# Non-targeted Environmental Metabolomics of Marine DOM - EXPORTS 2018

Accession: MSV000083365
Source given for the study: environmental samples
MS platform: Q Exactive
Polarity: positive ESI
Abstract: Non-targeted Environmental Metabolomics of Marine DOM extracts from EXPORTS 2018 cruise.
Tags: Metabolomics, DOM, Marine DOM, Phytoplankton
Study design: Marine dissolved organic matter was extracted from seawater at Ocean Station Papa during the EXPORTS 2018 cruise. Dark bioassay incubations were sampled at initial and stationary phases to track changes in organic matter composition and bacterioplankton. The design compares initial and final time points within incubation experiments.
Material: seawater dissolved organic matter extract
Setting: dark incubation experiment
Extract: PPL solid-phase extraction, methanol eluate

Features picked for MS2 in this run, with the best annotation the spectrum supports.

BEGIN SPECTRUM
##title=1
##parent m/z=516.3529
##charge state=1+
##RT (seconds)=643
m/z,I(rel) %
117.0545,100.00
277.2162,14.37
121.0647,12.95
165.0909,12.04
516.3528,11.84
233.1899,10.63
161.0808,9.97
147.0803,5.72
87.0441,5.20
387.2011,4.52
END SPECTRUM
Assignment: Ion C27H50NO8+, likely [M+NH4]+ of C27H46O8; structure open.
Candidates for C27H46O8 [M+NH4]+, with the chance of each: COC(=O)COCCOCCOCCOCCOCCOc1ccc(C(C)(C)CC(C)(C)C)cc1 (in silico) (0.23) | other (0.77)

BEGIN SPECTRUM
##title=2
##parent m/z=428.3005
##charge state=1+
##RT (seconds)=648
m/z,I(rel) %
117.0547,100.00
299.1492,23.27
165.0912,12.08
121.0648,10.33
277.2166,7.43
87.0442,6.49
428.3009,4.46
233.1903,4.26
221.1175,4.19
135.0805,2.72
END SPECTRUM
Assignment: Composition C23H42NO6+; not identified further.

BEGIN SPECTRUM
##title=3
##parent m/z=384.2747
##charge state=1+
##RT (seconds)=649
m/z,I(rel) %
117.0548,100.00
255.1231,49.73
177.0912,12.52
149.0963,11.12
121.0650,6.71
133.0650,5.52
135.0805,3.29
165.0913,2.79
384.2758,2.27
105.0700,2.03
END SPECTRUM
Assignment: Composition C21H38NO5+; not identified further.

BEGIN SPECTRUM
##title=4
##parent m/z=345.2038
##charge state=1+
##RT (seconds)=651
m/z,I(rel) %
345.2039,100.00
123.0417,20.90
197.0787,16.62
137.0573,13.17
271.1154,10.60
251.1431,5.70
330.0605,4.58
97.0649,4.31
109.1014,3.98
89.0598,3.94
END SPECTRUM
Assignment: Composition C19H30NaO4+; not identified further. This ion alone may not settle the call.

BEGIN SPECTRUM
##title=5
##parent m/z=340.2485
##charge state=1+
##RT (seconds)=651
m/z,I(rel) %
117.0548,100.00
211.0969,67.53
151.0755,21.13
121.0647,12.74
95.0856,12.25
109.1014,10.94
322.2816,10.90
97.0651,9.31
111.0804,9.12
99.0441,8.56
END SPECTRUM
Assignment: Composition C19H34NO4+; not identified further.

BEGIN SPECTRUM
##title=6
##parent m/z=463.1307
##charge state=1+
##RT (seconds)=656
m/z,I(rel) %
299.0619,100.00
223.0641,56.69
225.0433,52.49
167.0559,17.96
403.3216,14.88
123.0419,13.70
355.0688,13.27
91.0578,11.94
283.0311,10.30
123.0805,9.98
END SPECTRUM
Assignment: Composition C23H22F3N2O3S+; not identified further.

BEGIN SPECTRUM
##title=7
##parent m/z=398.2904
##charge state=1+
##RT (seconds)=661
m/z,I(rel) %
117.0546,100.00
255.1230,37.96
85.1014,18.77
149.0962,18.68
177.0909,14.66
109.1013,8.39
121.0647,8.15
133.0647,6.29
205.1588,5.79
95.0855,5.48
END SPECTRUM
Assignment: Composition C22H40NO5+; not identified further.

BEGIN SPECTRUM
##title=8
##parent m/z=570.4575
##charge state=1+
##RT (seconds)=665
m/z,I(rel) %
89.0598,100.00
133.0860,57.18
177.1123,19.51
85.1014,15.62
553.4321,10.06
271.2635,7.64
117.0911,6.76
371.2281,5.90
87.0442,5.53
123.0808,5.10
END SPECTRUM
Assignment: Level 3: related to the [M+NH4]+ ion of Polidocanol, CCCCCCCCCCCCOCCOCCOCCOCCOCCOCCOCCOCCOCCO, with -CH2O (-30.0106 Da). Ion C29H64NO9+, neutral C29H60O9. The scaffold is a hypothesis.
